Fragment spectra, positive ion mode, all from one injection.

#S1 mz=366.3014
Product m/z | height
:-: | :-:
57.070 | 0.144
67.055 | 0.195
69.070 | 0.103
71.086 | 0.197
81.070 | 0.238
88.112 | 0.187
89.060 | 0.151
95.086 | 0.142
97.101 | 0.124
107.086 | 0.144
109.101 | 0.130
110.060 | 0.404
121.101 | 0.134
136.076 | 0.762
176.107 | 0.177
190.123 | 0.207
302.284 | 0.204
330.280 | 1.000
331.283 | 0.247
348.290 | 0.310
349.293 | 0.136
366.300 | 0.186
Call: C22H40NO3+; most likely C22H39NO3 as [M+H]+. No structure assigned. Confidence 0.81. It comes off at 336 s.
Peak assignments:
- 366.300 C22H40NO3+ (precursor)
- 348.290 C22H38NO2+
- 330.280 C22H36NO+
- 302.284 C21H36N+
- 190.123 C12H16NO+
- 176.107 C11H14NO+
- 136.076 C8H10NO+
- 110.060 C6H8NO+
- 109.101 C8H13+
- 107.086 C8H11+
- 97.101 C7H13+
- 95.086 C7H11+
- 88.112 C5H14N+
- 81.070 C6H9+
- 71.086 C5H11+
- 69.070 C5H9+
- 67.055 C5H7+
- 57.070 C4H9+

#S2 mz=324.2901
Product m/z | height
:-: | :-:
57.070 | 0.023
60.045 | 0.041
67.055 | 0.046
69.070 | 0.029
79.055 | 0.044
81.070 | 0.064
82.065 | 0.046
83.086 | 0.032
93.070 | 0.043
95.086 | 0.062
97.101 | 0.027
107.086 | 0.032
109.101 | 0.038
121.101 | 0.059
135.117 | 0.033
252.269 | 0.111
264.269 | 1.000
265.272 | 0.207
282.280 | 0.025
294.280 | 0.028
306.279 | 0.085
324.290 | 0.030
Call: Lipid Cer 18:1;O2/2:0 (C20H39NO3, [M+H-H2O]+), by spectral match. Belongs to ceramide. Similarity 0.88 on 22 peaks. It comes off at 338 s.
Peak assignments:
- 324.290 C20H38NO2+ (precursor)
- 306.279 C20H36NO+
- 294.280 C19H36NO+
- 282.280 C18H36NO+
- 264.269 C18H34N+
- 252.269 C17H34N+
- 109.101 C8H13+
- 107.086 C8H11+
- 97.101 C7H13+
- 95.086 C7H11+
- 93.070 C7H9+
- 83.086 C6H11+
- 81.070 C6H9+
- 79.055 C6H7+
- 69.070 C5H9+
- 67.055 C5H7+
- 60.045 C2H6NO+
- 57.070 C4H9+

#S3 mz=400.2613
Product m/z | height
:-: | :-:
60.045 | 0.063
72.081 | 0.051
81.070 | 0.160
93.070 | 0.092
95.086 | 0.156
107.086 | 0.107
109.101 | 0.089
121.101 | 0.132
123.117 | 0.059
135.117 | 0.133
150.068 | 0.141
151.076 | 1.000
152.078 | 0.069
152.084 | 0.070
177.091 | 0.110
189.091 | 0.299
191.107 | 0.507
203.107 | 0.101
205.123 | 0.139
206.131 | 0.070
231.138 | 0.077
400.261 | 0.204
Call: Formula C21H38NO4P ([M+H]+), rings plus double bonds: 4. No structure assigned. It comes off at 341 s.
Peak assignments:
- 400.261 C21H39NO4P+ (precursor)
- 123.117 C9H15+
- 109.101 C8H13+
- 107.086 C8H11+
- 95.086 C7H11+
- 93.070 C7H9+
- 81.070 C6H9+
- 72.081 C4H10N+
- 60.045 C2H6NO+

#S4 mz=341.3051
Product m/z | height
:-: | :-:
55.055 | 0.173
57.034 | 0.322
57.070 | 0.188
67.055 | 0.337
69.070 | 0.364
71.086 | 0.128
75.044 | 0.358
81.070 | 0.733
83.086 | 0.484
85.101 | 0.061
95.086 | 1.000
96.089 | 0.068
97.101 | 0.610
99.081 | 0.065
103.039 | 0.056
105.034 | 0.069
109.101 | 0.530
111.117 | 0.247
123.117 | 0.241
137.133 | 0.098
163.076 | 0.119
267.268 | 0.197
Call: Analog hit: MG 16:1 | [M+H-H2O]+ | delta +30.0470 | +C2H6. Ion formula C21H41O3+. The formula is firmer than the structure. It comes off at 345 s.
Peak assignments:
- 267.268 C18H35O+
- 137.133 C10H17+
- 123.117 C9H15+
- 111.117 C8H15+
- 109.101 C8H13+
- 99.081 C6H11O+
- 97.101 C7H13+
- 95.086 C7H11+
- 85.101 C6H13+
- 83.086 C6H11+
- 81.070 C6H9+
- 71.086 C5H11+
- 69.070 C5H9+
- 67.055 C5H7+
- 57.070 C4H9+
- 57.034 C3H5O+
- 55.055 C4H7+

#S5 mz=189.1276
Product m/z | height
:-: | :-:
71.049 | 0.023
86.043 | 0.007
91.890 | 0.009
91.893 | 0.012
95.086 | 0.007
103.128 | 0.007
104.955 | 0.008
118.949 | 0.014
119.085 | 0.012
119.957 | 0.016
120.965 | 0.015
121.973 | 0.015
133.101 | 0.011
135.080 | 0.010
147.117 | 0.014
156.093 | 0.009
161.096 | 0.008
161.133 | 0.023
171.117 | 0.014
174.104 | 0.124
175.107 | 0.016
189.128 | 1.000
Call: Composition C13H17O+; not identified further. Possibly formed in the source. Confidence 0.93. It comes off at 349 s.
Peak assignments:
- 189.128 C13H17O+ (precursor)
- 174.104 C12H14O+•
- 171.117 C13H15+
- 161.133 C12H17+
- 161.096 C11H13O+
- 147.117 C11H15+
- 135.080 C9H11O+
- 119.085 C9H11+
- 95.086 C7H11+
- 71.049 C4H7O+

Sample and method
Organism: Mus musculus
MS platform: Q Exactive
Method: C18 positive mode DDA Q Exactive
Material: feces
Study: Maternal Infant Mouse Antibiotics
Tags: antibiotics, milk
